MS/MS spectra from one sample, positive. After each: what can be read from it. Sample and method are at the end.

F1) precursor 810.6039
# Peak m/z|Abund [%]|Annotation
86.097|1|C5H12N+
124.999|2|C2H6O4P+
184.072|21|C5H15NO4P+
184.857|2|
184.962|1|
185.065|2|
185.168|1|
506.360|1|
524.373|2|C26H55NO7P+
526.331|1|C28H49NO6P+
627.533|1|
808.021|7|
810.602|100|C46H85NO8P+ (precursor)
Assignment: Lipid: PC 38:4 (C46H84NO8P, [M+H]+). RT = 6.9 min

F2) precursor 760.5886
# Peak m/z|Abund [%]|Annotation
86.097|1|C5H12N+
124.999|3|C2H6O4P+
166.062|1|
184.072|21|C5H15NO4P+
184.855|1|
184.963|1|
185.064|2|
185.167|1|
478.329|1|
496.342|3|C24H51NO7P+
504.346|1|C26H51NO6P+
577.520|1|
758.165|8|
760.586|100|C42H83NO8P+ (precursor)
Assignment: Lipid: PC 34:1 (C42H82NO8P, [M+H]+). Sum composition; the individual chains are not resolved. RT = 6.6 min

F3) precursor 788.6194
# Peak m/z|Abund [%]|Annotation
86.097|1|C5H12N+
124.999|2|C2H6O4P+
184.073|20|C5H15NO4P+
184.857|1|
184.965|1|
185.065|2|
185.168|1|
504.349|1|
506.358|1|
524.373|2|
605.555|1|
786.108|7|
788.620|100|C44H87NO8P+ (precursor)
Assignment: Lipid: PC 36:1 (C44H86NO8P, [M+H]+). RT = 7.2 min

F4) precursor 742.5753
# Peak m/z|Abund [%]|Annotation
184.073|21|C5H15NO4P+
480.348|1|
502.331|1|
601.522|25|
740.208|1|
742.575|100|C42H81NO7P+ (precursor)
Assignment: Lipid: PC O-34:3 (C42H80NO7P, [M+H]+). RT = 6.6 min

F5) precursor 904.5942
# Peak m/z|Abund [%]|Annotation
341.304|5|C21H41O3+
627.536|100|
806.577|1|
887.569|19|
904.585|26|C47H87NO13P+ (precursor)
Assignment: Composition C47H87NO13P+; not identified further. Class: Glycerophospholipids. RT = 6.1 min

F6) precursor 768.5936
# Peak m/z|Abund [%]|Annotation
124.999|1|
184.073|26|C5H15NO4P+
579.534|2|C37H71O4+ (C7H12NO3P lost)
627.532|2|C41H71O4+ (C3H12NO3P lost)
760.589|16|
766.142|1|
768.593|100|C44H83NO7P+ (precursor)
Assignment: Lipid: PC O-36:4 (C44H82NO7P, [M+H]+). RT = 6.7 min

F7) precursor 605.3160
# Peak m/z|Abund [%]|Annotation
213.161|1|C16H21+
215.142|2|C15H19O+
223.051|5|C11H12O3P+
241.062|1|
243.176|1|
271.207|6|C19H27O+
279.116|15|
297.126|2|
335.178|13|C19H28O3P+
343.087|2|
361.099|1|
493.192|2|
549.255|4|
605.319|100|C33H51O6P2+ (precursor)
Assignment: C33H50O6P2, seen as [M+H]+. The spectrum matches Bis (2,4-di-tert-butylphenyl) pentaerythritol diphosphite, CC(C)(C)c1ccc(OP2OCC3(CO2)COP(Oc2ccc(C(C)(C)C)cc2C(C)(C)C)OC3)c(C(C)(C)C)c1 (MSI level 2). RT = 7.5 min

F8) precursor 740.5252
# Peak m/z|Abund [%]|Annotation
313.274|11|C19H37O3+
330.279|1|
599.506|100|C39H67O4+ (C2H8NO4P lost)
740.526|61|C41H75NO8P+ (precursor)
Assignment: Composition C41H75NO8P+; not identified further. Class: Glycerophospholipids. RT = 6.4 min

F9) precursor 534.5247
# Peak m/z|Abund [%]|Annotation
252.268|14|C17H34N+
264.268|100|C18H34N+
270.278|3|
282.280|21|C18H36NO+
504.513|7|C34H66NO+ (CH2O lost)
516.515|21|C35H66NO+ (H2O lost)
532.824|2|
534.526|98|C35H68NO2+ (precursor)
Assignment: Composition C35H68NO2+; not identified further. Class: Sphingolipids. RT = 7.2 min

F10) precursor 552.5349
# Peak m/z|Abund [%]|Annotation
252.269|11|C17H34N+
264.269|84|C18H34N+
270.279|2|
282.279|16|C18H36NO+
504.515|5|C34H66NO+ (CH4O2 lost)
516.516|18|C35H66NO+ (2 H2O lost)
534.526|100|C35H68NO2+ (H2O lost)
552.537|26|C35H70NO3+ (precursor)
Assignment: ceramide; Cer 18:1;O2/17:0; C35H69NO3; [M+H]+. Double-bond positions are not determined. RT = 7.1 min

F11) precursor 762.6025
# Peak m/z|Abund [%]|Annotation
86.097|1|C5H12N+
124.999|2|C2H6O4P+
184.072|22|C5H15NO4P+
184.856|1|
184.961|2|
185.066|1|
185.167|1|
492.347|1|C25H51NO6P+
510.357|2|C25H53NO7P+
579.536|1|
760.175|5|
762.603|100|C42H85NO8P+ (precursor)
Assignment: Level 3: PC 34:0 | C42H84NO8P | [M+H]+. Sum composition; the individual chains are not resolved. RT = 7.1 min

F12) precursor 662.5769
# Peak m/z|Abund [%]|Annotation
273.257|6|C20H33+
289.244|3|
289.259|3|
313.271|3|C19H37O3+
335.255|2|C21H35O3+
337.273|32|C21H37O3+
339.288|37|C21H39O3+
363.289|19|C23H39O3+
365.306|15|C23H41O3+
367.323|3|
627.535|45|C41H71O4+ (H2O + NH3 lost)
645.546|41|C41H73O5+ (NH3 lost)
645.593|3|
662.570|100|C41H76NO5+ (precursor)
Assignment: Fragments are those of a diacylglycerol. Mass fits DG 38:4, C41H72O5, as [M+NH4]+. Only the total of carbons and double bonds is known. RT = 7.9 min

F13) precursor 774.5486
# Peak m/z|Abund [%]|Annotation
184.072|2|C5H15NO4P+
292.299|1|
305.286|1|
385.274|31|C25H37O3+
390.278|15|
508.281|2|C27H43NO6P+
579.524|1|
633.529|9|
756.534|1|
774.550|100|
Assignment: The ion is best explained as C45H77NO7P+. RT = 6.7 min

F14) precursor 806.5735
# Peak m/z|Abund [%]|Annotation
86.097|1|C5H12N+
124.999|2|C2H6O4P+
184.072|21|C5H15NO4P+
184.855|1|
184.961|1|
185.167|1|
478.330|1|
496.341|2|
550.331|1|
623.502|1|
804.001|5|
806.571|100|C46H81NO8P+ (precursor)
Assignment: [M+H]+ of PC 38:6, C46H80NO8P (rule-based lipid annotation). Only the total of carbons and double bonds is known. RT = 6.2 min

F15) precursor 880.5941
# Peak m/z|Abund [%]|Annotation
184.075|1|
603.537|100|
807.574|6|
807.608|2|
863.568|17|C45H84O13P+ (NH3 lost)
880.586|38|C45H87NO13P+ (precursor)
Assignment: Composition C45H87NO13P+; not identified further. Class: Glycerophospholipids. RT = 6.1 min

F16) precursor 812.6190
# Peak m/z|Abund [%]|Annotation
125.000|1|C2H6O4P+
184.073|17|C5H15NO4P+
524.372|1|C26H55NO7P+
528.345|1|
629.547|1|
753.522|1|
810.028|4|
812.619|100|C46H87NO8P+ (precursor)
Assignment: [M+H]+ of PC 38:3, C46H86NO8P (rule-based lipid annotation). Only the total of carbons and double bonds is known. RT = 7.1 min

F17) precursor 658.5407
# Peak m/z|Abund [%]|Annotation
201.162|2|
203.179|2|
267.211|4|C20H27+
269.227|2|
285.222|7|C20H29O+
287.237|3|C20H31O+
311.261|1|
337.274|30|C21H37O3+
339.291|65|C24H37N+•
359.261|10|C26H33N+•
361.276|5|
623.506|13|C41H67O4+ (H2O + NH3 lost)
641.515|33|C41H69O5+ (NH3 lost)
658.544|100|C41H72NO5+ (precursor)
Assignment: Level 4: C41H72NO5+. RT = 7.3 min

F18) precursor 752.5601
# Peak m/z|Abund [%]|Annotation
203.179|1|C15H23+
269.226|1|
294.316|1|C20H40N+
307.298|2|C21H39O+
361.275|36|
392.294|24|
466.331|1|
484.283|4|C25H43NO6P+
611.542|15|C41H71O3+ (C2H8NO4P lost)
709.519|1|
734.551|2|C43H77NO6P+ (H2O lost)
750.159|1|
752.562|100|C43H79NO7P+ (precursor)
Assignment: [M+H]+ of PE O-38:5, C43H78NO7P. RT = 7.3 min

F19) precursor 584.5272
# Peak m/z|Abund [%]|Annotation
237.221|1|
285.243|8|C17H33O3+
311.257|52|C19H35O3+
313.273|51|C19H37O3+
339.289|10|C21H39O3+
549.489|100|C35H65O4+ (H2O + NH3 lost)
567.501|10|
584.524|63|C35H70NO5+ (precursor)
Assignment: Head-group and chain ions give diacylglycerol: DG 16:0_16:1, C35H66O5, [M+NH4]+. RT = 7.5 min

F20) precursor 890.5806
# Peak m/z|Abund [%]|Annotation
184.074|1|
327.289|5|C20H39O3+
613.522|100|
831.574|2|
832.579|18|
873.555|19|
890.586|24|
Assignment: Composition C46H85NO13P+; not identified further. Class: Glycerophospholipids. RT = 5.7 min

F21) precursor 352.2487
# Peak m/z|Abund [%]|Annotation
59.060|1|
69.076|2|
74.097|100|C4H12N+
86.097|2|
88.117|1|
127.093|1|
149.022|2|
279.091|3|
335.244|4|
352.247|40|C20H34NO4+ (precursor)
Assignment: Composition C20H34NO4+; not identified further. RT = 7.9 min

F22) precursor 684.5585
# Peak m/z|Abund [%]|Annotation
293.230|3|C15H33O5+
311.238|7|C22H31O+
339.289|60|C21H39O3+
385.275|9|C25H37O3+
555.346|4|
607.395|3|
610.396|2|
611.409|7|
649.518|11|C43H69O4+ (H2O + NH3 lost)
649.553|3|
666.641|3|
667.472|32|
667.534|17|
684.557|100|C43H74NO5+ (precursor)
Assignment: Head-group and chain ions give diacylglycerol: DG 18:1_22:6, C43H70O5, [M+NH4]+. RT = 7.6 min

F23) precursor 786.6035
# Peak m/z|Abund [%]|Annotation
86.097|1|
124.999|2|C2H6O4P+
184.072|21|C5H15NO4P+
184.856|1|
184.961|1|
185.168|1|
502.329|1|
506.359|1|
524.373|2|C26H55NO7P+
603.535|1|
784.097|5|
786.602|100|C44H85NO8P+ (precursor)
Assignment: [M+H]+ of PC 36:2, C44H84NO8P (rule-based lipid annotation). Sum composition; the individual chains are not resolved. RT = 6.9 min

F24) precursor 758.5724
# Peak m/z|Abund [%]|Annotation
86.097|1|C5H12N+
124.999|3|C2H6O4P+
166.062|1|
184.073|27|C5H15NO4P+
184.856|3|
184.965|1|
185.065|3|
185.168|2|
478.330|1|
496.342|3|
502.331|1|C26H49NO6P+
575.505|1|
756.157|8|
758.571|100|C42H81NO8P+ (precursor)
Assignment: [M+H]+ of PC 34:2, C42H80NO8P (rule-based lipid annotation). Sum composition; the individual chains are not resolved. RT = 6.2 min

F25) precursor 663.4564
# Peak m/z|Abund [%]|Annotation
327.077|2|
383.141|5|C22H24O4P+
439.203|13|C26H32O4P+
495.266|36|C30H40O4P+ (C12H24 lost)
551.329|45|C34H48O4P+ (C8H16 lost)
607.392|62|C38H56O4P+ (C4H8 lost)
661.337|1|
663.454|100|C42H64O4P+ (precursor)
Assignment: [M+H]+, C42H63O4P, CC(C)(C)c1ccc(OP(=O)(Oc2ccc(C(C)(C)C)cc2C(C)(C)C)Oc2ccc(C(C)(C)C)cc2C(C)(C)C)c(C(C)(C)C)c1, Tris(2,4-di-tert-butylphenyl)phosphate [level 2]. Class: Organic phosphoric acids and derivatives. RT = 7.6 min

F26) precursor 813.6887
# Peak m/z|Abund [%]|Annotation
86.097|1|
124.999|2|C2H6O4P+
184.073|31|C5H15NO4P+
184.961|1|
612.610|1|
736.602|1|
754.551|1|
795.679|8|
811.094|4|
813.688|100|C47H94N2O6P+ (precursor)
Assignment: SM 42:2;O2, C47H93N2O6P, [M+H]+; sphingomyelin by its class-specific fragments. Sum composition; the individual chains are not resolved. RT = 7.7 min

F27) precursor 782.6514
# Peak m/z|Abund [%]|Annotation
184.073|16|C9H12O4+•
236.237|2|
252.266|1|
264.268|19|C18H34N+
282.279|2|
572.579|2|
577.518|2|
584.574|15|C40H74NO+ (C6H14O7 lost)
599.501|3|
602.586|49|C40H76NO2+ (C6H12O6 lost)
620.601|6|
641.580|5|C43H77O3+ (C3H11NO5 lost)
723.496|5|
764.643|100|C46H86NO7+ (H2O lost)
Assignment: Ion C46H88NO8+, likely [M+H]+ of C46H87NO8; structure open. Class: Sphingolipids. RT = 7.5 min

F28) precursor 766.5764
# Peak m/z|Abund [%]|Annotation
124.999|1|
184.073|25|C5H15NO4P+
339.289|3|C21H39O3+
480.342|1|
526.326|2|C28H49NO6P+
581.544|2|
625.521|33|C41H69O4+ (C3H12NO3P lost)
764.129|1|
766.573|100|C44H81NO7P+ (precursor)
Assignment: [M+H]+ of PC O-36:5, C44H80NO7P (rule-based lipid annotation). Sum composition; the individual chains are not resolved. RT = 6.6 min

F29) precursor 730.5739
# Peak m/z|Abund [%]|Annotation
184.073|19|C5H15NO4P+
550.519|1|C35H68NO3+ (C6H13O4P lost)
575.512|17|C34H72O4P+ (C7H9NO3 lost)
712.574|2|
728.240|1|
730.572|100|C41H81NO7P+ (precursor)
Assignment: Ion formula probably C41H81NO7P+. RT = 6.4 min

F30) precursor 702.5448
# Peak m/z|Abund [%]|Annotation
265.255|1|
266.284|1|
279.270|2|
311.259|5|C19H35O3+
313.274|8|C19H37O3+
339.290|39|
364.261|19|
390.278|5|C20H41NO4P+
392.295|3|
462.300|3|
561.521|16|C37H69O3+ (C2H8NO4P lost)
684.533|2|C39H75NO6P+ (H2O lost)
700.322|1|
702.546|100|C39H77NO7P+ (precursor)
Assignment: Ion C39H77NO7P+, likely [M+H]+ of C39H76NO7P; structure open. Class: Glycerophospholipids. RT = 7.2 min

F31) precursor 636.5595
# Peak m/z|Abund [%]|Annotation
245.225|2|
263.236|4|
265.253|2|
337.274|63|C21H37O3+
339.290|69|C21H39O3+
527.489|1|
599.611|1|
601.521|100|C39H69O4+ (H2O + NH3 lost)
619.533|30|
636.557|70|C39H74NO5+ (precursor)
Assignment: [M+NH4]+ of DG 18:1_18:2, C39H70O5 (rule-based lipid annotation). Double-bond positions are not determined. RT = 7.7 min

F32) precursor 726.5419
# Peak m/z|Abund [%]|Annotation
305.285|1|
337.274|23|C21H37O3+
339.291|3|
388.261|1|
390.277|13|
460.279|2|C23H43NO6P+
464.312|1|
585.522|41|C39H69O3+ (C2H8NO4P lost)
709.518|1|
726.546|100|C41H77NO7P+ (precursor)
Assignment: [M+H]+ of PE O-36:4, C41H76NO7P. RT = 6.9 min

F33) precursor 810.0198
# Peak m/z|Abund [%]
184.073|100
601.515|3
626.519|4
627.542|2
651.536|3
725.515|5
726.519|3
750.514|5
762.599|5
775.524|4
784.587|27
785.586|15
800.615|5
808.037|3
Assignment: No confident match or formula. RT = 7.1 min

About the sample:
Sample origin: Mus musculus
Material: plasma
Strain: C57BL/6
Treatment: control diet
Time: 16 weeks of age
Study: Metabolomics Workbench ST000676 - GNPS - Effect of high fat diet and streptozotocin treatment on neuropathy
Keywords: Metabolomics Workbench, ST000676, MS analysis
